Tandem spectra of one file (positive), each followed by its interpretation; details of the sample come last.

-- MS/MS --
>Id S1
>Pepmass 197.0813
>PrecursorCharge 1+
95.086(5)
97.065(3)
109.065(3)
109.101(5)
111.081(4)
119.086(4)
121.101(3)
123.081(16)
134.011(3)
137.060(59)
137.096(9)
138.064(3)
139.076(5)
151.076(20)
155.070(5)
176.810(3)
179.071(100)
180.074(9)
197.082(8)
Fragments: 179.071 C10H11O3+, 155.070 C8H11O3+, 151.076 C9H11O2+, 137.060 C8H9O2+, 111.081 C7H11O+, 109.065 C7H9O+. Level 3: related to the [M+H]+ ion of 1H-2-benzopyran-1-one, 6,8-dihydroxy-3-methyl-, Cc1cc2cc(O)cc(O)c2c(=O)o1, with +H4 (+4.0313 Da). So [M+H]+ of C10H12O4. The scaffold is a hypothesis. RT 3.5 min.

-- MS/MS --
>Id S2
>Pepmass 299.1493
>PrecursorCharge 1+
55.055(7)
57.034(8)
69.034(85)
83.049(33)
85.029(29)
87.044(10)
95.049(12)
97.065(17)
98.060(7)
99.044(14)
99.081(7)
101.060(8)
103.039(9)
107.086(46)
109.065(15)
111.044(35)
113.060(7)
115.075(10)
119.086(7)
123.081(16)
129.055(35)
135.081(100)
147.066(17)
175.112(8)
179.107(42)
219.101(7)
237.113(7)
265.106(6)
Ion formula probably C15H23O6+. Another ion of the same compound would help confirm this. RT 2.9 min.

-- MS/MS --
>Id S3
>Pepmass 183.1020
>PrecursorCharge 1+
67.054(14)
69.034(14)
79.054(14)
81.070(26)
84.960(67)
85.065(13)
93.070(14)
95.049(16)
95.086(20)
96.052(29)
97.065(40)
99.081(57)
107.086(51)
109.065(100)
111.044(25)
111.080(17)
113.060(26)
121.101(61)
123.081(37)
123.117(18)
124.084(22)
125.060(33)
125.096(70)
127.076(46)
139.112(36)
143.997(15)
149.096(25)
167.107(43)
Peaks explained: 125.096 C8H13O+, 121.101 C9H13+, 109.065 C7H9O+, 99.081 C6H11O+. The ion is C10H15O3+. RT 2.9 min.

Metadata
Species: Homo sapiens
Mass spectrometer: Q Exactive
Study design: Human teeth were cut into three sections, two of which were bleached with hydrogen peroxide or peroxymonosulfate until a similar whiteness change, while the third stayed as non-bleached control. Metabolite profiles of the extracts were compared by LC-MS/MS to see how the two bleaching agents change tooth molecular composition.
Treatment: peroxymonosulfate bleaching
Material: tooth crown (enamel and dentin)
Method: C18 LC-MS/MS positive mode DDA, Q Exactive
Project: phase 3 300 human teeth samples
Tags: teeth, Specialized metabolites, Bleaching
